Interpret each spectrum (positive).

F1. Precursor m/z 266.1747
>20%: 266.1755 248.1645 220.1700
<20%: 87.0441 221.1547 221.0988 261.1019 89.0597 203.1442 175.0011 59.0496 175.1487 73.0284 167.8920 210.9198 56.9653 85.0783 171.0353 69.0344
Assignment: The ion is C15H24NO3+. Confidence 1.00. Eluted at 174 s.
Peak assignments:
  59.0496 C3H7O+
  73.0284 C3H5O2+
  87.0441 C4H7O2+
  175.1487 C13H19+ (C2H5NO3 lost)
  203.1442 C14H19O+ (CH5NO2 lost)
  220.1700 C14H22NO+ (CH2O2 lost)
  221.1547 C14H21O2+ (CH3NO lost)
  248.1645 C15H22NO2+ (H2O lost)
  266.1755 precursor

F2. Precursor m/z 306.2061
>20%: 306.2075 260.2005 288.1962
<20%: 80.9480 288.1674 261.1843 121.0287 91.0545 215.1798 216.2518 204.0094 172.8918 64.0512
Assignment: The ion is C18H28NO3+. Confidence 0.99. Eluted at 199 s.
Peak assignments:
  91.0545 C7H7+
  121.0287 C7H5O2+
  215.1798 C16H23+ (C2H5NO3 lost)
  260.2005 C17H26NO+ (CH2O2 lost)
  261.1843 C17H25O2+ (CH3NO lost)
  288.1962 C18H26NO2+ (H2O lost)
  306.2075 precursor

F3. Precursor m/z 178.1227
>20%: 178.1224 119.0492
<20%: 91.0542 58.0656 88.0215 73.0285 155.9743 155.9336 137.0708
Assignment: The ion is C11H16NO+. Confidence 1.00. Eluted at 257 s.
Candidates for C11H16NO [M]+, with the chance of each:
  trimethyl(phenacyl)azanium, C[N+](C)(C)CC(=O)c1ccccc1, p=0.40
  (2-formylphenyl)methyl-trimethylazanium, C[N+](C)(C)Cc1ccccc1C=O, p=0.14
  (3-formylphenyl)methyl-trimethylazanium, C[N+](C)(C)Cc1cccc(C=O)c1, p=0.10
  (4-formylphenyl)methyl-trimethylazanium, C[N+](C)(C)Cc1ccc(C=O)cc1, p=0.03
  not listed, p=0.33
Peak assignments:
  58.0656 C3H8N+
  91.0542 C7H7+ (C4H9NO lost)
  119.0492 C8H7O+ (C3H9N lost)
  178.1224 precursor

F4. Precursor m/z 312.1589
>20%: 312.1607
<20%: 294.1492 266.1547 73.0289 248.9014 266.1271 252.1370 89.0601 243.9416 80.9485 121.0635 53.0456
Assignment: The ion is C19H22NO3+. Confidence 0.96. Eluted at 195 s.
Peak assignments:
  73.0289 C3H5O2+
  266.1547 C18H20NO+ (CH2O2 lost)
  294.1492 C19H20NO2+ (H2O lost)
  312.1607 precursor

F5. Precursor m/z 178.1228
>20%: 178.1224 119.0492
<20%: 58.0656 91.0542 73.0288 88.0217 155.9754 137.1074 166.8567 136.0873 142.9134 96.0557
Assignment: The ion is C11H16NO+. Confidence 1.00. Eluted at 246 s.
Candidates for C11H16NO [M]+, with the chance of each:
  trimethyl(phenacyl)azanium, C[N+](C)(C)CC(=O)c1ccccc1, p=0.40
  (2-formylphenyl)methyl-trimethylazanium, C[N+](C)(C)Cc1ccccc1C=O, p=0.14
  (3-formylphenyl)methyl-trimethylazanium, C[N+](C)(C)Cc1cccc(C=O)c1, p=0.10
  (4-formylphenyl)methyl-trimethylazanium, C[N+](C)(C)Cc1ccc(C=O)cc1, p=0.03
  not listed, p=0.33
Peak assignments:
  58.0656 C3H8N+
  91.0542 C7H7+ (C4H9NO lost)
  119.0492 C8H7O+ (C3H9N lost)
  178.1224 precursor

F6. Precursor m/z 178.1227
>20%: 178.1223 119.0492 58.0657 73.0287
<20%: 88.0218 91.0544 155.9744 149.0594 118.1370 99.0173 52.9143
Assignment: The ion is C11H16NO+. Confidence 1.00. Eluted at 236 s.
Candidates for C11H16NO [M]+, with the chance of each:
  trimethyl(phenacyl)azanium, C[N+](C)(C)CC(=O)c1ccccc1, p=0.40
  (2-formylphenyl)methyl-trimethylazanium, C[N+](C)(C)Cc1ccccc1C=O, p=0.14
  (3-formylphenyl)methyl-trimethylazanium, C[N+](C)(C)Cc1cccc(C=O)c1, p=0.10
  (4-formylphenyl)methyl-trimethylazanium, C[N+](C)(C)Cc1ccc(C=O)cc1, p=0.03
  not listed, p=0.33
Peak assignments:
  58.0657 C3H8N+
  91.0544 C7H7+ (C4H9NO lost)
  119.0492 C8H7O+ (C3H9N lost)
  178.1223 precursor

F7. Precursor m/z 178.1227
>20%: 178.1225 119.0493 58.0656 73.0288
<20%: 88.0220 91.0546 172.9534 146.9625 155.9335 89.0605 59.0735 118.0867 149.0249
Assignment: The ion is C11H16NO+. Confidence 1.00. Eluted at 194 s.
Candidates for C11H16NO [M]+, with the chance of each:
  trimethyl(phenacyl)azanium, C[N+](C)(C)CC(=O)c1ccccc1, p=0.40
  (2-formylphenyl)methyl-trimethylazanium, C[N+](C)(C)Cc1ccccc1C=O, p=0.14
  (3-formylphenyl)methyl-trimethylazanium, C[N+](C)(C)Cc1cccc(C=O)c1, p=0.10
  (4-formylphenyl)methyl-trimethylazanium, C[N+](C)(C)Cc1ccc(C=O)cc1, p=0.03
  not listed, p=0.33
Peak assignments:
  58.0656 C3H8N+
  91.0546 C7H7+ (C4H9NO lost)
  119.0493 C8H7O+ (C3H9N lost)
  178.1225 precursor

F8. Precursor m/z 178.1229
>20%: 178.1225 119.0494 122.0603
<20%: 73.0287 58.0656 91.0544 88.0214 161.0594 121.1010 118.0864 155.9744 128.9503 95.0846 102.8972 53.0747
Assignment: The ion is C11H16NO+. Confidence 1.00. Eluted at 205 s.
Candidates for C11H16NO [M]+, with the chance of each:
  trimethyl(phenacyl)azanium, C[N+](C)(C)CC(=O)c1ccccc1, p=0.40
  (2-formylphenyl)methyl-trimethylazanium, C[N+](C)(C)Cc1ccccc1C=O, p=0.14
  (3-formylphenyl)methyl-trimethylazanium, C[N+](C)(C)Cc1cccc(C=O)c1, p=0.10
  (4-formylphenyl)methyl-trimethylazanium, C[N+](C)(C)Cc1ccc(C=O)cc1, p=0.03
  not listed, p=0.33
Peak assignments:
  58.0656 C3H8N+
  91.0544 C7H7+ (C4H9NO lost)
  119.0494 C8H7O+ (C3H9N lost)
  121.1010 C9H13+ (C2H3NO lost)
  122.0603 C7H8NO+ (C4H8 lost)
  178.1225 precursor

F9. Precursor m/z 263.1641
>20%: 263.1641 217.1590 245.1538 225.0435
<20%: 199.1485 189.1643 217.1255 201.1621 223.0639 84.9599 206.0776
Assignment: The ion is C16H23O3+. Confidence 0.99. Eluted at 198 s.
Peak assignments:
  189.1643 C14H21+ (C2H2O3 lost)
  199.1485 C15H19+ (CH2O2 + H2O lost)
  217.1590 C15H21O+ (CH2O2 lost)
  245.1538 C16H21O2+ (H2O lost)
  263.1641 precursor

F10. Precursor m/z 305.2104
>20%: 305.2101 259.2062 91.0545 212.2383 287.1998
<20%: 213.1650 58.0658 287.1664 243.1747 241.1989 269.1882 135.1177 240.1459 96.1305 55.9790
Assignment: The ion is C19H29O3+. Confidence 0.97. Eluted at 228 s.
Peak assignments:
  91.0545 C7H7+
  135.1177 C10H15+
  213.1650 C16H21+ (C3H8O3 lost)
  243.1747 C17H23O+ (C2H6O2 lost)
  259.2062 C18H27O+ (CH2O2 lost)
  287.1998 C19H27O2+ (H2O lost)
  305.2101 precursor

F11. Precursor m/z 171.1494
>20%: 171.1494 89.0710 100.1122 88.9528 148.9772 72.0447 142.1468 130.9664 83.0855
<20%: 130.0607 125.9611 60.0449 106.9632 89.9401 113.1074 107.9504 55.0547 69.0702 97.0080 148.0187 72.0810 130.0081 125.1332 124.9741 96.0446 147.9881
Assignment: Ion C9H19N2O+, likely [M+H]+ of C9H18N2O; structure open. Confidence 0.90. Eluted at 200 s.
Candidates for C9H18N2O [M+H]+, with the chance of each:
  3-Cyclohexyl-1,1-dimethylurea, CN(C)C(=O)NC1CCCCC1, p=0.33
  1-Cyclohexyl-3-ethylurea, CCNC(=O)NC1CCCCC1, p=0.04
  not listed, p=0.63
Peak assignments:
  55.0547 C4H7+
  60.0449 C2H6NO+
  69.0702 C5H9+
  72.0447 C3H6NO+ (C6H13N lost)
  72.0810 C4H10N+ (C5H9NO lost)
  83.0855 C6H11+ (C3H8N2O lost)
  89.0710 C3H9N2O+ (C6H10 lost)
  100.1122 C6H14N+ (C3H5NO lost)
  113.1074 C6H13N2+ (C3H6O lost)
  171.1494 precursor

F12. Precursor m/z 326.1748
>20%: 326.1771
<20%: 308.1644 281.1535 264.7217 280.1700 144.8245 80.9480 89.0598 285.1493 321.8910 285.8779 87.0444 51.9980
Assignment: The ion is C20H24NO3+. Confidence 0.94. Eluted at 199 s.
Candidates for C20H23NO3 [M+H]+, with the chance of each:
  C=C1CC23CC4C5C6(C)CC(=O)CC57C(C2C(O)C1C(=O)C37)N4C6, p=0.38
  C=C1CC23CC4(O)C5C6(C)CC(=O)CC57C(C2C(=O)C1CC37)N4C6, p=0.05
  C=C1CC23CC4C5C6(C)CC(=O)CC57C(C2C(=O)C1C(O)C37)N4C6 (in silico), p=0.04
  not listed, p=0.53
Peak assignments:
  87.0444 C4H7O2+
  280.1700 C19H22NO+ (CH2O2 lost)
  281.1535 C19H21O2+ (CH3NO lost)
  285.1493 C18H21O3+ (C2H3N lost)
  308.1644 C20H22NO2+ (H2O lost)
  326.1771 precursor

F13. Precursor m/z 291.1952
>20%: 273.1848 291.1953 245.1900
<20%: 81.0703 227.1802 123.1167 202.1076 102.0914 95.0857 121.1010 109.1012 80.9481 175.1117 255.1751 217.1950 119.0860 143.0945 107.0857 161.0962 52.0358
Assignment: Ion C18H27O3+, likely [M+H]+ of C18H26O3; structure open. Confidence 0.83. Eluted at 227 s.
Candidates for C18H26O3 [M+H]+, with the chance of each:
  CC1(C)C(=O)CCC2(C)C3=CCCCC3(C(=O)O)CCC12, p=0.06
  CC(=O)C1CC2C(=CCC3C(C)(C)CCCC23C)C(=O)O1, p=0.04
  CC1(C)CCCC2(C)C3=CC(=O)CCC3(C=O)C(O)CC12, p=0.03
  not listed, p=0.87
Peak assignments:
  81.0703 C6H9+
  95.0857 C7H11+
  107.0857 C8H11+
  109.1012 C8H13+
  119.0860 C9H11+
  121.1010 C9H13+
  123.1167 C9H15+
  161.0962 C11H13O+
  175.1117 C12H15O+
  217.1950 C16H25+ (C2H2O3 lost)
  227.1802 C17H23+ (CH2O2 + H2O lost)
  245.1900 C17H25O+ (CH2O2 lost)
  255.1751 C18H23O+ (2 H2O lost)
  273.1848 C18H25O2+ (H2O lost)
  291.1953 precursor

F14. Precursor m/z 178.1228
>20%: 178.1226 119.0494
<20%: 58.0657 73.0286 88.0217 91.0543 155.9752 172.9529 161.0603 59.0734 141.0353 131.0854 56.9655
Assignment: The ion is C11H16NO+. Confidence 1.00. Eluted at 183 s.
Candidates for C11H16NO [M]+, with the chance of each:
  trimethyl(phenacyl)azanium, C[N+](C)(C)CC(=O)c1ccccc1, p=0.40
  (2-formylphenyl)methyl-trimethylazanium, C[N+](C)(C)Cc1ccccc1C=O, p=0.14
  (3-formylphenyl)methyl-trimethylazanium, C[N+](C)(C)Cc1cccc(C=O)c1, p=0.10
  (4-formylphenyl)methyl-trimethylazanium, C[N+](C)(C)Cc1ccc(C=O)cc1, p=0.03
  not listed, p=0.33
Peak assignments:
  58.0657 C3H8N+
  91.0543 C7H7+ (C4H9NO lost)
  119.0494 C8H7O+ (C3H9N lost)
  131.0854 C10H11+ (CH5NO lost)
  178.1226 precursor

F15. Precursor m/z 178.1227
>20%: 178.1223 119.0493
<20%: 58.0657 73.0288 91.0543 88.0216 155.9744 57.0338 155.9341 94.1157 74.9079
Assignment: The ion is C11H16NO+. Confidence 1.00. Eluted at 220 s.
Candidates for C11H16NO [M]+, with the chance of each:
  trimethyl(phenacyl)azanium, C[N+](C)(C)CC(=O)c1ccccc1, p=0.40
  (2-formylphenyl)methyl-trimethylazanium, C[N+](C)(C)Cc1ccccc1C=O, p=0.14
  (3-formylphenyl)methyl-trimethylazanium, C[N+](C)(C)Cc1cccc(C=O)c1, p=0.10
  (4-formylphenyl)methyl-trimethylazanium, C[N+](C)(C)Cc1ccc(C=O)cc1, p=0.03
  not listed, p=0.33
Peak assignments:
  57.0338 C3H5O+
  58.0657 C3H8N+
  91.0543 C7H7+ (C4H9NO lost)
  119.0493 C8H7O+ (C3H9N lost)
  178.1223 precursor

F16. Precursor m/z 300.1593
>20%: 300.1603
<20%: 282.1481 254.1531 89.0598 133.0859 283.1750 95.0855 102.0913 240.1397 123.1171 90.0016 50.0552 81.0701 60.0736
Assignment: The ion is C18H22NO3+. Confidence 1.00. Eluted at 193 s.
Peak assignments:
  81.0701 C6H9+
  95.0855 C7H11+
  102.0913 C5H12NO+
  123.1171 C9H15+
  240.1397 C16H18NO+ (C2H4O2 lost)
  254.1531 C17H20NO+ (CH2O2 lost)
  282.1481 C18H20NO2+ (H2O lost)
  300.1603 precursor

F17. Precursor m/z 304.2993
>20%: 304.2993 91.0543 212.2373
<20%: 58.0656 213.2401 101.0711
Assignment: [M]+ of C21H38N: Benzododecinium, CCCCCCCCCCCC[N+](C)(C)Cc1ccccc1, or an isomer much like it. Class: Benzene and substituted derivatives. Confidence 0.97. Eluted at 259 s.
Candidates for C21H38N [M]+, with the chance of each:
  Benzododecinium, CCCCCCCCCCCC[N+](C)(C)Cc1ccccc1, p=0.97
  not listed, p=0.03
Peak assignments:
  58.0656 C3H8N+
  91.0543 C7H7+
  212.2373 C14H30N+ (C7H8 lost)
  304.2993 precursor

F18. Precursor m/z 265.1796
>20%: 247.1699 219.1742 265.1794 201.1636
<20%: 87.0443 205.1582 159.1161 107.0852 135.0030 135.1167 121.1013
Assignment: Ion C16H25O3+, likely [M+H]+ of C16H24O3; structure open. Confidence 0.82. Eluted at 220 s.
Peak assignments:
  87.0443 C4H7O2+
  107.0852 C8H11+
  121.1013 C9H13+
  135.1167 C10H15+
  159.1161 C12H15+
  201.1636 C15H21+ (CH2O2 + H2O lost)
  205.1582 C14H21O+ (C2H4O2 lost)
  219.1742 C15H23O+ (CH2O2 lost)
  247.1699 C16H23O2+ (H2O lost)
  265.1794 precursor

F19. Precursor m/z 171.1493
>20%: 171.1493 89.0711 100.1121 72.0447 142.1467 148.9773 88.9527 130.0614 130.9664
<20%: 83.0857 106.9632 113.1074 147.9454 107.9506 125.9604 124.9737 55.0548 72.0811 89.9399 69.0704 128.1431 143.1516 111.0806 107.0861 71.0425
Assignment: Ion C9H19N2O+, likely [M+H]+ of C9H18N2O; structure open. Confidence 0.90. Eluted at 222 s.
Candidates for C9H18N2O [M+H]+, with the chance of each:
  3-Cyclohexyl-1,1-dimethylurea, CN(C)C(=O)NC1CCCCC1, p=0.33
  1-Cyclohexyl-3-ethylurea, CCNC(=O)NC1CCCCC1, p=0.04
  not listed, p=0.63
Peak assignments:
  55.0548 C4H7+
  69.0704 C5H9+
  72.0447 C3H6NO+ (C6H13N lost)
  72.0811 C4H10N+ (C5H9NO lost)
  83.0857 C6H11+ (C3H8N2O lost)
  89.0711 C3H9N2O+ (C6H10 lost)
  100.1121 C6H14N+ (C3H5NO lost)
  113.1074 C6H13N2+ (C3H6O lost)
  171.1493 precursor

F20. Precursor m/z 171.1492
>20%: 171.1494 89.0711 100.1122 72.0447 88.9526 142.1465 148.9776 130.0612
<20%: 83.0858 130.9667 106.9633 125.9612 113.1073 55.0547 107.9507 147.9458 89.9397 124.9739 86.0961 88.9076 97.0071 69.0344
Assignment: Ion C9H19N2O+, likely [M+H]+ of C9H18N2O; structure open. Confidence 0.90. Eluted at 245 s.
Candidates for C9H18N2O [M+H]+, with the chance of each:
  3-Cyclohexyl-1,1-dimethylurea, CN(C)C(=O)NC1CCCCC1, p=0.33
  1-Cyclohexyl-3-ethylurea, CCNC(=O)NC1CCCCC1, p=0.04
  not listed, p=0.63
Peak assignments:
  55.0547 C4H7+
  72.0447 C3H6NO+ (C6H13N lost)
  83.0858 C6H11+ (C3H8N2O lost)
  89.0711 C3H9N2O+ (C6H10 lost)
  100.1122 C6H14N+ (C3H5NO lost)
  113.1073 C6H13N2+ (C3H6O lost)
  171.1494 precursor

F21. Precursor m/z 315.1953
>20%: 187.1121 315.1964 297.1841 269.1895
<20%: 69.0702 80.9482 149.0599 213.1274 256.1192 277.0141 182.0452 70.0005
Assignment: The ion is C20H27O3+. Class: Prenol lipids. Confidence 0.99. Eluted at 252 s.
Peak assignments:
  69.0702 C5H9+
  149.0599 C9H9O2+
  187.1121 C13H15O+
  213.1274 C15H17O+
  269.1895 C19H25O+ (CH2O2 lost)
  297.1841 C20H25O2+ (H2O lost)
  315.1964 precursor

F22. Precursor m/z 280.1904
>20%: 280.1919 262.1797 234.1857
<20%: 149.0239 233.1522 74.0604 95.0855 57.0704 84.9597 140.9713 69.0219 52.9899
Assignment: The ion is C16H26NO3+. Confidence 0.99. Eluted at 181 s.
Candidates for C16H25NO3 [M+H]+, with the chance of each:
  CC(C)(C)c1ccc(CCCNC(CO)C(=O)O)cc1, p=0.31
  not listed, p=0.69
Peak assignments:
  57.0704 C4H9+
  74.0604 C3H8NO+
  95.0855 C7H11+
  149.0239 C8H5O3+
  234.1857 C15H24NO+ (CH2O2 lost)
  262.1797 C16H24NO2+ (H2O lost)
  280.1919 precursor

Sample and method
Source given for the study: environmental samples
Mass spectrometer: Q Exactive
Study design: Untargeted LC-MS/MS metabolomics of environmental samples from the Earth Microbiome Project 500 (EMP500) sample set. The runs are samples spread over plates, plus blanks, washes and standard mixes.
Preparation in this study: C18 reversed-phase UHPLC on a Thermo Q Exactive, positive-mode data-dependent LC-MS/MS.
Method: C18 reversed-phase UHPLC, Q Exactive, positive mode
Project: EMP 500 Metabolomics
